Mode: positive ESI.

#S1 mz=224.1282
  58.0651 (15) (C3H8N+)
  79.0540 (18) (C6H7+)
  91.0541 (12) (C7H7+)
  93.0697 (64) (C7H9+)
  113.9635 (12)
  114.9481 (10)
  121.0647 (30) (C8H9O+)
  132.9586 (14)
  155.9747 (27)
  156.9825 (9)
  165.0546 (46) (C9H9O3+)
  177.9562 (21)
  200.9724 (16)
  224.1279 (100) (precursor)
Interpretation: Ion formula C12H18NO3+; adduct and structure open. Observed at 1.3 min.

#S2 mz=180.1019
  55.0540 (4) (C4H7+)
  91.0539 (5) (C7H7+)
  105.0332 (12) (C7H5O+)
  106.0648 (5) (C7H8N+)
  107.0727 (5)
  108.0804 (4) (C7H10N+)
  110.0599 (4) (C6H8NO+)
  120.0805 (13) (C8H10N+)
  134.0962 (60) (C9H12N+)
  138.0548 (4) (C7H8NO2+)
  138.0912 (4) (C8H12NO+)
  152.0705 (6) (C8H10NO2+)
  162.0912 (53) (C10H12NO+)
  180.1018 (100) (precursor)
Interpretation: C10H14NO2+; most likely C10H13NO2 as [M+H]+. No structure assigned. Observed at 1.3 min.
Candidates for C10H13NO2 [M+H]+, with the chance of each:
- fusaric acid, CCCCc1ccc(C(=O)O)nc1: 0.14
- 2-ethyl-7-hydroxy-6,7-dihydro-5H-indolizin-3-one, CCC1=CC2=CC(O)CCN2C1=O: 0.05
- other: 0.81

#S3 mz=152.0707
  79.0539 (38) (C6H7+)
  106.0649 (29) (C7H8N+)
  110.0598 (4) (C6H8NO+)
  124.0755 (100) (C7H10NO+)
  134.0599 (2)
  134.0963 (6)
  152.0705 (52) (precursor)
Interpretation: Ion formula C8H10NO2+; adduct and structure open. Observed at 1.3 min.

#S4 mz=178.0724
  60.0442 (2)
  91.0540 (5)
  106.0397 (4) (C5H4N3+)
  112.0503 (1)
  119.0350 (1)
  132.0806 (2)
  133.0507 (54) (C6H5N4+)
  135.0663 (2)
  137.0456 (4) (C5H5N4O+)
  150.0912 (1)
  151.0613 (4) (C6H7N4O+)
  161.0457 (2)
  165.0407 (3)
  178.0722 (100) (precursor)
Interpretation: Ion formula C7H8N5O+; adduct and structure open. Observed at 1.3 min.

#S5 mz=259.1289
  70.0649 (51) (C4H8N+)
  84.0441 (30) (C4H6NO+)
  107.0853 (4) (C8H11+)
  114.0545 (3)
  116.0703 (100) (C5H10NO2+)
  130.0863 (14) (C6H12NO2+)
  143.0854 (3)
  144.0653 (12) (C6H10NO3+)
  171.1167 (5)
  199.1116 (5)
  213.0909 (4)
  213.1276 (4)
  242.1020 (23) (C11H16NO5+)
  259.1310 (21) (precursor)
Interpretation: C11H19N2O5+; most likely C11H18N2O5 as [M+H]+. No structure assigned. Likely class: Carboxylic acids and derivatives. Observed at 1.3 min.

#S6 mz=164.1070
  91.0539 (7) (C7H7+)
  93.0570 (29) (C6H7N+•)
  94.0648 (8) (C6H8N+)
  107.0727 (6) (C7H9N+•)
  118.0648 (8) (C8H8N+)
  118.9671 (7)
  119.9749 (7)
  120.0805 (7) (C8H10N+)
  121.0882 (6) (C8H11N+•)
  122.0597 (9) (C7H8NO+)
  136.0755 (16) (C8H10NO+)
  146.0596 (5)
  146.0961 (11) (C10H12N+)
  164.1068 (100) (precursor)
Interpretation: C10H14NO+; most likely C10H13NO as [M+H]+. No structure assigned. Observed at 1.3 min.

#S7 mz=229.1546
  57.0334 (2) (C3H5O+)
  67.0541 (2) (C5H7+)
  81.0696 (3) (C6H9+)
  85.0645 (4) (C5H9O+)
  99.0913 (30) (C5H11N2+)
  109.0645 (2) (C7H9O+)
  109.1009 (2) (C8H13+)
  133.1009 (2) (C10H13+)
  173.0956 (2)
  183.1161 (2)
  183.1488 (25) (C10H19N2O+)
  201.0908 (2)
  201.1271 (3)
  229.1544 (100) (precursor)
Interpretation: C11H21N2O3+; most likely C11H20N2O3 as [M+H]+. No structure assigned. Observed at 1.4 min.

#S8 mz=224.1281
  58.0651 (16) (C3H8N+)
  79.0541 (18) (C6H7+)
  91.0541 (11) (C7H7+)
  93.0698 (69) (C7H9+)
  113.9636 (11)
  121.0647 (25) (C8H9O+)
  132.9587 (13)
  137.9640 (9)
  155.9747 (27)
  165.0546 (43) (C9H9O3+)
  177.9563 (17)
  178.0722 (38)
  200.9722 (10)
  224.1279 (100) (precursor)
Interpretation: Ion formula C12H18NO3+; adduct and structure open. Observed at 1.4 min.

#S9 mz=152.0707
  79.0540 (7) (C6H7+)
  82.0648 (2) (C5H8N+)
  93.0571 (1)
  96.0441 (2)
  96.0806 (1)
  106.0649 (28) (C7H8N+)
  108.0806 (1)
  109.0520 (1)
  110.0598 (15) (C6H8NO+)
  124.0755 (52) (C7H10NO+)
  134.0599 (4) (C8H8NO+)
  134.0964 (2)
  137.0470 (6) (C7H7NO2+•)
  152.0705 (100) (precursor)
Interpretation: Ion formula C8H10NO2+; adduct and structure open. Observed at 1.4 min.

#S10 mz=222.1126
  58.0650 (28) (C3H8N+)
  88.0390 (11) (C3H6NO2+)
  91.0540 (20) (C7H7+)
  98.0598 (16) (C5H8NO+)
  119.0489 (33) (C8H7O+)
  120.0806 (8) (C8H10N+)
  135.0439 (19) (C8H7O2+)
  158.0810 (40) (C7H12NO3+)
  163.0389 (12) (C9H7O3+)
  164.0706 (6) (C9H10NO2+)
  176.1067 (9) (C11H14NO+)
  178.1224 (22) (C11H16NO+)
  204.1016 (13) (C12H14NO2+)
  222.1123 (100) (precursor)
Interpretation: Ion formula C12H16NO3+; adduct and structure open. Observed at 1.4 min.

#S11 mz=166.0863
  106.0649 (4) (C7H8N+)
  119.9620 (4)
  120.0806 (12) (C8H10N+)
  121.0885 (4) (C8H11N+•)
  122.0963 (5) (C8H12N+)
  123.0676 (5) (C7H9NO+•)
  124.0756 (16) (C7H10NO+)
  138.0549 (4) (C7H8NO2+)
  138.0912 (7) (C8H12NO+)
  142.9668 (9)
  142.9780 (3)
  148.0756 (8) (C9H10NO+)
  148.1119 (13)
  166.0862 (100) (precursor)
Interpretation: Ion formula C9H12NO2+; adduct and structure open. Observed at 1.4 min.
Candidates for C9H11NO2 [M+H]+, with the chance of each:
- O=C1CCC2=C(CCCC2=O)N1: 0.19
- other: 0.81

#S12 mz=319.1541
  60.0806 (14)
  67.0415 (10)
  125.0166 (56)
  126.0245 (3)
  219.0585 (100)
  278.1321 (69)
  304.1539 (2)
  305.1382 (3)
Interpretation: No annotation. Observed at 1.4 min.

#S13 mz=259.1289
  70.0649 (50) (C4H8N+)
  84.0441 (32) (C4H6NO+)
  116.0703 (100) (C5H10NO2+)
  130.0861 (8) (C6H12NO2+)
  143.0851 (2)
  144.0654 (10) (C6H10NO3+)
  185.1325 (2)
  213.0904 (2)
  241.1211 (2)
  242.1020 (27) (C11H16NO5+)
  259.1307 (10) (precursor)
Interpretation: C11H19N2O5+; most likely C11H18N2O5 as [M+H]+. No structure assigned. Likely class: Carboxylic acids and derivatives. Observed at 1.5 min.

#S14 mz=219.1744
  117.0696 (3) (C9H9+)
  119.0852 (6) (C9H11+)
  121.1009 (5) (C9H13+)
  131.0853 (6) (C10H11+)
  133.1010 (6) (C10H13+)
  145.1009 (7) (C11H13+)
  159.0804 (5)
  159.1166 (4) (C12H15+)
  161.0958 (3) (C11H13O+)
  173.0958 (4)
  173.1321 (3) (C13H17+)
  201.0908 (3)
  203.1428 (29) (C14H19O+)
  219.1741 (100) (precursor)
Interpretation: Ion formula C15H23O+; adduct and structure open. Observed at 1.5 min.

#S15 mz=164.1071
  93.0571 (5) (C6H7N+•)
  106.0649 (9) (C7H8N+)
  107.0727 (7) (C7H9N+•)
  108.0804 (2) (C7H10N+)
  117.0570 (5) (C8H7N+•)
  118.0648 (6) (C8H8N+)
  118.9670 (3)
  119.9748 (3)
  120.0805 (4) (C8H10N+)
  121.0884 (3)
  131.0728 (3)
  136.0755 (7) (C8H10NO+)
  146.0962 (35) (C10H12N+)
  164.1068 (100) (precursor)
Interpretation: Ion formula C10H14NO+; adduct and structure open. Observed at 1.5 min.

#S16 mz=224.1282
  58.0651 (13) (C3H8N+)
  60.0807 (9) (C3H10N+)
  79.0540 (18) (C6H7+)
  91.0540 (10) (C7H7+)
  93.0697 (61) (C7H9+)
  113.9635 (10)
  121.0646 (27) (C8H9O+)
  132.9586 (17)
  155.9746 (30)
  165.0545 (40) (C9H9O3+)
  177.9562 (23)
  200.9722 (14)
  206.1173 (13) (C12H16NO2+)
  224.1278 (100) (precursor)
Interpretation: Ion formula C12H18NO3+; adduct and structure open. Observed at 1.5 min.

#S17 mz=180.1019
  105.0333 (11) (C7H5O+)
  106.0649 (3) (C7H8N+)
  120.0806 (10) (C8H10N+)
  122.0598 (5) (C7H8NO+)
  124.0755 (3) (C7H10NO+)
  134.0598 (7) (C8H8NO+)
  134.0963 (18) (C9H12N+)
  137.0834 (4) (C8H11NO+•)
  138.0910 (4) (C8H12NO+)
  152.0704 (4) (C8H10NO2+)
  152.1069 (3) (C9H14NO+)
  162.0549 (4)
  162.0912 (21) (C10H12NO+)
  180.1018 (100) (precursor)
Interpretation: C10H14NO2+; most likely C10H13NO2 as [M+H]+. No structure assigned. Observed at 1.5 min.

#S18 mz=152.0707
  79.0540 (10) (C6H7+)
  82.0649 (3)
  83.0489 (2)
  106.0649 (16) (C7H8N+)
  110.0599 (10) (C6H8NO+)
  123.0677 (4)
  124.0391 (3)
  124.0756 (100) (C7H10NO+)
  134.0599 (7) (C8H8NO+)
  134.0964 (10)
  152.0706 (56) (precursor)
Interpretation: Ion formula C8H10NO2+; adduct and structure open. Observed at 1.5 min.

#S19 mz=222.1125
  58.0650 (21) (C3H8N+)
  91.0540 (15) (C7H7+)
  119.0489 (22) (C8H7O+)
  121.0884 (7) (C8H11N+•)
  135.0439 (16) (C8H7O2+)
  136.0615 (7)
  148.0755 (6) (C9H10NO+)
  152.0565 (7)
  163.0387 (17) (C9H7O3+)
  176.1069 (6) (C11H14NO+)
  178.0721 (6)
  178.1224 (17) (C11H16NO+)
  204.1016 (8) (C12H14NO2+)
  222.1122 (100) (precursor)
Interpretation: Ion formula C12H16NO3+; adduct and structure open. Observed at 1.5 min.

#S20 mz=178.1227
  60.0441 (2) (C2H6NO+)
  91.0539 (4) (C7H7+)
  107.0728 (1)
  132.0805 (2) (C9H10N+)
  133.0506 (4)
  134.0962 (1) (C9H12N+)
  136.0754 (2) (C8H10NO+)
  146.0963 (3) (C10H12N+)
  148.0755 (3) (C9H10NO+)
  150.0911 (2) (C9H12NO+)
  160.0755 (2)
  160.1120 (5) (C11H14N+)
  163.0990 (18) (C10H13NO+•)
  178.1226 (100) (precursor)
Interpretation: Ion formula C11H16NO+; adduct and structure open. Observed at 1.6 min.

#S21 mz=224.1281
  58.0651 (14) (C3H8N+)
  60.0807 (9) (C3H10N+)
  79.0541 (18) (C6H7+)
  91.0541 (9) (C7H7+)
  93.0698 (57) (C7H9+)
  113.9635 (11)
  121.0647 (26) (C8H9O+)
  132.9587 (12)
  155.9747 (25)
  156.9825 (8)
  165.0545 (42) (C9H9O3+)
  177.9562 (18)
  200.9723 (11)
  224.1278 (100) (precursor)
Interpretation: Ion formula C12H18NO3+; adduct and structure open. Observed at 1.6 min.

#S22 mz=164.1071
  91.0540 (3) (C7H7+)
  107.0726 (3) (C7H9N+•)
  108.0807 (3) (C7H10N+)
  117.0571 (4) (C8H7N+•)
  118.0649 (7) (C8H8N+)
  119.9750 (3)
  120.0806 (4) (C8H10N+)
  121.0885 (4) (C8H11N+•)
  122.0600 (3) (C7H8NO+)
  131.0730 (3) (C9H9N+•)
  136.0756 (22) (C8H10NO+)
  146.0599 (3)
  146.0963 (29) (C10H12N+)
  164.1069 (100) (precursor)
Interpretation: C10H14NO+; most likely C10H13NO as [M+H]+. No structure assigned. Observed at 1.6 min.

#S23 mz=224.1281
  58.0651 (14) (C3H8N+)
  79.0540 (15) (C6H7+)
  91.0541 (9) (C7H7+)
  93.0697 (50) (C7H9+)
  121.0646 (22) (C8H9O+)
  122.0963 (17) (C8H12N+)
  132.9586 (12)
  155.9747 (27)
  165.0545 (35) (C9H9O3+)
  177.9562 (16)
  200.9722 (13)
  206.1175 (42) (C12H16NO2+)
  206.1538 (13)
  224.1279 (100) (precursor)
Interpretation: Ion formula C12H18NO3+; adduct and structure open. Observed at 1.7 min.

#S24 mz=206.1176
  122.0962 (2) (C8H12N+)
  132.0804 (2) (C9H10N+)
  134.0963 (2) (C9H12N+)
  143.9867 (2)
  146.0598 (2) (C9H8NO+)
  146.0960 (3) (C10H12N+)
  147.1041 (4) (C10H13N+•)
  160.0756 (3) (C10H10NO+)
  160.1118 (5) (C11H14N+)
  178.0860 (3) (C10H12NO2+)
  178.1225 (2) (C11H16NO+)
  188.0705 (2)
  188.1067 (5) (C12H14NO+)
  206.1173 (100) (precursor)
Interpretation: Best ion formula, uncertain: C12H16NO2+. Observed at 1.7 min.

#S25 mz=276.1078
  81.0332 (2)
  84.0441 (8) (C4H6NO+)
  96.0441 (8) (C5H6NO+)
  97.0281 (3)
  98.0597 (8) (C5H8NO+)
  109.0282 (4)
  126.0547 (23) (C6H8NO2+)
  127.0388 (3)
  138.0548 (100) (C7H8NO2+)
  144.0653 (26) (C6H10NO3+)
  168.0653 (13) (C8H10NO3+)
  186.0759 (9) (C8H12NO4+)
  276.1075 (2) (precursor)
Interpretation: Ion formula C11H18NO7+; adduct and structure open. Observed at 1.7 min.

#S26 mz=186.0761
  60.0442 (4) (C2H6NO+)
  69.0332 (5) (C4H5O+)
  81.0332 (7) (C5H5O+)
  84.0441 (12) (C4H6NO+)
  96.0441 (26) (C5H6NO+)
  97.0281 (10) (C5H5O2+)
  98.0598 (19) (C5H8NO+)
  109.0282 (9) (C6H5O2+)
  126.0547 (40) (C6H8NO2+)
  127.0387 (5) (C6H7O3+)
  138.0548 (100) (C7H8NO2+)
  144.0653 (50) (C6H10NO3+)
  168.0653 (11) (C8H10NO3+)
  186.0759 (17) (precursor)
Interpretation: Ion formula C8H12NO4+; adduct and structure open. Observed at 1.7 min.

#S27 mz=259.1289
  70.0648 (48) (C4H8N+)
  84.0441 (21) (C4H6NO+)
  130.0497 (5) (C5H8NO3+)
  130.0860 (100) (C6H12NO2+)
  242.1020 (22) (C11H16NO5+)
  259.1293 (4) (precursor)
Interpretation: C11H19N2O5+; most likely C11H18N2O5 as [M+H]+. No structure assigned. Observed at 1.7 min.
Candidates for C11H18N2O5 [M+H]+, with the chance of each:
- COC(=O)C1CCCN1C(=O)CCC(N)C(=O)O (in silico): 0.14
- other: 0.86

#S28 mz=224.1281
  58.0650 (14) (C3H8N+)
  79.0539 (15) (C6H7+)
  91.0540 (9) (C7H7+)
  93.0696 (54) (C7H9+)
  113.9634 (12)
  121.0645 (26) (C8H9O+)
  132.9585 (10)
  155.9746 (23)
  165.0544 (39) (C9H9O3+)
  177.9562 (17)
  178.1224 (8) (C11H16NO+)
  200.9722 (10)
  206.1173 (16) (C12H16NO2+)
  224.1279 (100) (precursor)
Interpretation: Ion formula C12H18NO3+; adduct and structure open. Observed at 1.8 min.

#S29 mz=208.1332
  71.0489 (13) (C4H7O+)
  84.9594 (15)
  102.9699 (5)
  107.0488 (6) (C7H7O+)
  108.0805 (9) (C7H10N+)
  137.0455 (16)
  138.0490 (20)
  148.0755 (7) (C9H10NO+)
  149.0596 (22) (C9H9O2+)
  150.0912 (7) (C9H12NO+)
  162.0912 (14) (C10H12NO+)
  190.0861 (11)
  190.1224 (13) (C12H16NO+)
  208.1331 (100) (precursor)
Interpretation: Ion formula C12H18NO2+; adduct and structure open. Observed at 1.8 min.

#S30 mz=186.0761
  59.9403 (15)
  84.0441 (85) (C4H6NO+)
  96.0441 (26) (C5H6NO+)
  97.0281 (14) (C5H5O2+)
  98.0597 (28) (C5H8NO+)
  100.9668 (18)
  118.9772 (29)
  126.0547 (62) (C6H8NO2+)
  138.0547 (86) (C7H8NO2+)
  140.0703 (20) (C7H10NO2+)
  144.0653 (100) (C6H10NO3+)
  168.0654 (13) (C8H10NO3+)
  168.1017 (28)
  186.0759 (33) (precursor)
Interpretation: Ion formula C8H12NO4+; adduct and structure open. Observed at 1.8 min.

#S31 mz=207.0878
  71.0488 (28) (C4H7O+)
  137.0456 (100) (C5H5N4O+)
  207.0874 (69) (precursor)
Interpretation: C9H11N4O2+; most likely C9H10N4O2 as [M+H]+. No structure assigned. Likely class: Imidazopyrimidines. Observed at 1.9 min.
Candidates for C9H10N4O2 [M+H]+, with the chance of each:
- CC(=O)CCn1cnc2c(=O)[nH]cnc21 (in silico): 0.13
- CC(=O)CCn1cnc2nc[nH]c(=O)c21 (in silico): 0.07
- 9-(oxolan-2-yl)-1H-purin-6-one, O=c1[nH]cnc2c1ncn2C1CCCO1: 0.04
- other: 0.76

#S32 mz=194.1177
  79.0540 (3)
  89.0594 (100)
  93.0696 (5) (C7H9+)
  107.0728 (5)
  108.0760 (11)
  133.0857 (19)
  135.0438 (6) (C8H7O2+)
  135.0802 (4)
  136.0472 (7)
  138.0659 (11)
  149.0960 (3)
  149.1072 (4)
  153.0740 (3)
  177.1019 (7)
Interpretation: Ion formula C11H16NO2+; adduct and structure open. Observed at 1.9 min.

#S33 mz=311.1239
  84.0443 (39) (C4H6NO+)
  91.0541 (2)
  119.0491 (12) (C8H7O+)
  123.0440 (25) (C7H7O2+)
  130.0499 (16) (C5H8NO3+)
  136.0757 (98) (C8H10NO+ tyrosine immonium)
  147.0440 (17) (C9H7O2+)
  165.0546 (100) (C9H9O3+)
  182.0811 (79) (C9H12NO3+)
  202.0862 (16) (C12H12NO2+)
  248.0916 (11) (C13H14NO4+)
  294.0970 (13) (C14H16NO6+)
  311.1236 (12) (precursor)
Interpretation: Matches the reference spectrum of Glutamyltyrosine. Formula C14H18N2O6, ion [M+H]+, structure NC(CCC(=O)NC(Cc1ccc(O)cc1)C(=O)O)C(=O)O. Isomers are not excluded. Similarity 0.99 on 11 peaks. Observed at 1.9 min.

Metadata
Acquired on: Orbitrap Fusion Lumos
Study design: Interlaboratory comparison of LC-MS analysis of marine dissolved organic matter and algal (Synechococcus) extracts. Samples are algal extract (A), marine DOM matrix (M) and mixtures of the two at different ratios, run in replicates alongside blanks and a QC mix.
Material: algal extract
Method: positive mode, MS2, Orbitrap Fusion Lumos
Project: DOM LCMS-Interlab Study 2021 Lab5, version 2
